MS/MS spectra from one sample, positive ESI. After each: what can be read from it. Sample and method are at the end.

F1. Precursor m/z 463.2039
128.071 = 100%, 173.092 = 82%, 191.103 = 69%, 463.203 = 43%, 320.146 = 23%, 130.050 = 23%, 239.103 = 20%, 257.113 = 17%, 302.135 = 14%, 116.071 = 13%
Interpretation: Ion C18H31N4O10+, likely [M+H]+ of C18H30N4O10; structure open. Observed at 2.1 min.
Annotated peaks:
  116.071: C5H10NO2+
  128.071: C6H10NO2+
  130.050: C5H8NO3+
  173.092: C7H13N2O3+
  191.103: C7H15N2O4+
  239.103: C11H15N2O4+
  257.113: C11H17N2O5+
  302.135: C12H20N3O6+
  320.146: C12H22N3O7+
  463.203: C18H31N4O10+ precursor
Structure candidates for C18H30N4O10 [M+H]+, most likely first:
  CC(O)C(=O)NC(C)C(=O)NC(CCC(=O)NC(CCCC(N)C(=O)O)C(=O)O)C(=O)O (in silico) 22%
  something else 78%

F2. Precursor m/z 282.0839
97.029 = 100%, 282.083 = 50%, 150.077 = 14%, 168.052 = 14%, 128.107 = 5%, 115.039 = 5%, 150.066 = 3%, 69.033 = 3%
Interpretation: Ion C10H12N5O5+, likely [M+H]+ of C10H11N5O5; structure open. Observed at 2.2 min.
Annotated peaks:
  97.029: C5H5O2+
  115.039: C5H7O3+
  150.077: C6H8N5+
  168.052: C5H6N5O2+
  282.083: C10H12N5O5+ precursor
Structure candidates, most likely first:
  Nc1nc2c(nc3n2C2OC(CO3)C(O)C2O)c(=O)[nH]1 as [M+H]+ 17%
  8-hydroxyguanosine, Nc1nc2c([nH]c(=O)n2C2OC(CO)C(O)C2O)c(=O)[nH]1 as [M+H-H2O]+ 14%
  something else 69%

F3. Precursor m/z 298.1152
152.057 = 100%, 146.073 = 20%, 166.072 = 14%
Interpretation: Composition C11H16N5O5+; not identified further. Observed at 2.4 min.
Annotated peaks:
  152.057: C5H6N5O+
  166.072: C6H8N5O+

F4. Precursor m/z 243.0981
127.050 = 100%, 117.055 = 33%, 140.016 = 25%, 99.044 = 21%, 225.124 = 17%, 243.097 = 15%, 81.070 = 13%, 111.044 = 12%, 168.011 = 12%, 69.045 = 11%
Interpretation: Ion C10H15N2O5+, likely [M+H]+ of C10H14N2O5; structure open. Observed at 2.4 min.
Annotated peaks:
  69.045: C3H5N2+
  81.070: C6H9+
  99.044: C5H7O2+
  111.044: C6H7O2+
  117.055: C5H9O3+
  127.050: C5H7N2O2+
  243.097: C10H15N2O5+ precursor
Structure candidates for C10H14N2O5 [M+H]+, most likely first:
  Thymidine, Cc1cn(C2CC(O)C(CO)O2)c(=O)[nH]c1=O 15%
  CC=C1C(=O)NC(=O)N1C1CC(O)C(CO)O1 3%
  something else 82%

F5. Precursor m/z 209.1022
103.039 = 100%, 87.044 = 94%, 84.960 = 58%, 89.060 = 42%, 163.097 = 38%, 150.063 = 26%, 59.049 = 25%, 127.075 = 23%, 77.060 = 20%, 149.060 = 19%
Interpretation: Composition C8H17O6+; not identified further. Observed at 2.6 min.
Annotated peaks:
  59.049: C3H7O+
  77.060: C3H9O2+
  87.044: C4H7O2+
  89.060: C4H9O2+
  103.039: C4H7O3+
  127.075: C7H11O2+ (loss of CH6O4)
  163.097: C7H15O4+ (loss of CH2O2)

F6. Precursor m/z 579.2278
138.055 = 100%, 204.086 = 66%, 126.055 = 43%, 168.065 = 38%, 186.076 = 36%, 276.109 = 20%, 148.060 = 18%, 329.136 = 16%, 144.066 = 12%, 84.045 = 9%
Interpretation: Best formula C32H32F2N2O6 as [M+H]+; not identified further. Observed at 2.8 min.
Annotated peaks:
  84.045: C4H6NO+
  126.055: C6H8NO2+
  138.055: C7H8NO2+
  144.066: C6H10NO3+
  148.060: C5H10NO4+
  168.065: C8H10NO3+
  186.076: C8H12NO4+
  204.086: C8H14NO5+
  276.109: C15H14F2N2O+•
  329.136: C20H19F2O2+

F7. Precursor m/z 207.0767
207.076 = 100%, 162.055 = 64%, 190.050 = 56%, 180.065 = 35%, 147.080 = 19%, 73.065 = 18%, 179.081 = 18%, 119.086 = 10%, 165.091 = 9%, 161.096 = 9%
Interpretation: Composition C10H11N2O3+; not identified further. Observed at 3.0 min.
Annotated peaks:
  119.086: C9H11+ (loss of CN2O3)
  162.055: C9H8NO2+ (loss of CH3NO)
  179.081: C9H11N2O2+ (loss of CO)
  180.065: C9H10NO3+ (loss of HCN)
  190.050: C10H8NO3+ (loss of NH3)
  207.076: C10H11N2O3+ precursor

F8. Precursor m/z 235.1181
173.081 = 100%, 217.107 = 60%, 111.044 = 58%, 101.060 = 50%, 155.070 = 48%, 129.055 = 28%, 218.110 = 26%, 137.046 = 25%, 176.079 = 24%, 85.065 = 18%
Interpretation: Ion C10H19O6+, likely [M+H]+ of C10H18O6; structure open. Observed at 3.3 min.
Annotated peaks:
  85.065: C5H9O+
  101.060: C5H9O2+
  111.044: C6H7O2+
  129.055: C6H9O3+
  137.046: C4H9O5+ (loss of C6H10O)
  155.070: C8H11O3+ (loss of C2H8O3)
  173.081: C8H13O4+ (loss of C2H6O2)
  217.107: C10H17O5+ (loss of H2O)
Structure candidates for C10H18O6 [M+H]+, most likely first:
  6-[2-(2-hydroxyethoxy)ethoxy]-6-oxohexanoic acid, O=C(O)CCCCC(=O)OCCOCCO 10%
  bis(2-hydroxyethyl) hexanedioate, O=C(CCCCC(=O)OCCO)OCCO 7%
  something else 83%

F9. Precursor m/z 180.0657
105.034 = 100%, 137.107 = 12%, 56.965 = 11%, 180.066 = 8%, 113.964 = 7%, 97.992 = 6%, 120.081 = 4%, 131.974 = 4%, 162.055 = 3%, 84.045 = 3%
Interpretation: Composition C9H10NO3+; not identified further. Class: Benzene and substituted derivatives. Observed at 3.4 min.
Annotated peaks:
  105.034: C7H5O+ (loss of C2H5NO2)
  180.066: C9H10NO3+ precursor

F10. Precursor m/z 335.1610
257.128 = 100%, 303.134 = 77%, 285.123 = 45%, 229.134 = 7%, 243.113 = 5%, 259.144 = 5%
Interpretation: Ion C17H23N2O5+, likely [M+H]+ of C17H22N2O5; structure open. Observed at 4.4 min.
Annotated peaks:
  229.134: C14H17N2O+
  243.113: C14H15N2O2+ (loss of C3H8O3)
  257.128: C15H17N2O2+ (loss of C2H6O3)
  259.144: C15H19N2O2+ (loss of C2H4O3)
  285.123: C16H17N2O3+ (loss of CH6O2)
  303.134: C16H19N2O4+ (loss of CH4O)

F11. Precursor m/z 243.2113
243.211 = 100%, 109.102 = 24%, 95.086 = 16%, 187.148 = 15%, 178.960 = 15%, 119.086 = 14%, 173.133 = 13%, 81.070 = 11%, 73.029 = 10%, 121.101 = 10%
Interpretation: Composition C18H27+; not identified further. Observed at 5.1 min.
Annotated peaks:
  81.070: C6H9+
  95.086: C7H11+
  109.102: C8H13+
  119.086: C9H11+
  121.101: C9H13+
  173.133: C13H17+ (loss of C5H10)
  187.148: C14H19+ (loss of C4H8)
  243.211: C18H27+ precursor

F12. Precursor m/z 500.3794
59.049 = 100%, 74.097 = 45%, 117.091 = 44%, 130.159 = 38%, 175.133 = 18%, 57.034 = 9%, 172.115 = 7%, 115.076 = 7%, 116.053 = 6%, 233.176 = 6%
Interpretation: Composition C24H54NO9+; not identified further. Observed at 5.8 min.
Annotated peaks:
  57.034: C3H5O+
  59.049: C3H7O+
  115.076: C6H11O2+
  117.091: C6H13O2+
  175.133: C9H19O3+
  233.176: C12H25O4+

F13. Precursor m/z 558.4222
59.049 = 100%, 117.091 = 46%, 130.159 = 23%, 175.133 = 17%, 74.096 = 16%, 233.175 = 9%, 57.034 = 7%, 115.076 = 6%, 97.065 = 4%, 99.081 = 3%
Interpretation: Composition C27H60NO10+; not identified further. Observed at 6.2 min.
Annotated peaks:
  57.034: C3H5O+
  59.049: C3H7O+
  97.065: C6H9O+
  115.076: C6H11O2+
  117.091: C6H13O2+
  175.133: C9H19O3+
  233.175: C12H25O4+

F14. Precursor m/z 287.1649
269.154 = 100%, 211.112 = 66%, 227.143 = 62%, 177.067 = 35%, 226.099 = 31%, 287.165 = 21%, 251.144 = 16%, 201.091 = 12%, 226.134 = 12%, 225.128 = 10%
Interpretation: Composition C18H23O3+; not identified further. Observed at 6.2 min.
Annotated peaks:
  201.091: C13H13O2+ (loss of C5H10O)
  211.112: C15H15O+ (loss of C3H8O2)
  225.128: C16H17O+ (loss of C2H6O2)
  226.099: C15H14O2+•
  227.143: C16H19O+ (loss of C2H4O2)
  251.144: C18H19O+ (loss of 2 H2O)
  269.154: C18H21O2+ (loss of H2O)
  287.165: C18H23O3+ precursor

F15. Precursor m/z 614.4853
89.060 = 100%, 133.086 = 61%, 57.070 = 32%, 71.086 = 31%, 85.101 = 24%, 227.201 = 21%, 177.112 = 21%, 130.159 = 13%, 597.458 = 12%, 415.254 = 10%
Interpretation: Composition C31H68NO10+; not identified further. Class: Organooxygen compounds. Observed at 8.7 min.
Annotated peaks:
  57.070: C4H9+
  71.086: C5H11+
  85.101: C6H13+
  89.060: C4H9O2+
  133.086: C6H13O3+
  177.112: C8H17O4+
  227.201: C14H27O2+
  415.254: C18H39O10+
  597.458: C31H65O10+ (loss of NH3)

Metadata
Study organism: Cyanobacteria
Instrument: Q Exactive
Preparation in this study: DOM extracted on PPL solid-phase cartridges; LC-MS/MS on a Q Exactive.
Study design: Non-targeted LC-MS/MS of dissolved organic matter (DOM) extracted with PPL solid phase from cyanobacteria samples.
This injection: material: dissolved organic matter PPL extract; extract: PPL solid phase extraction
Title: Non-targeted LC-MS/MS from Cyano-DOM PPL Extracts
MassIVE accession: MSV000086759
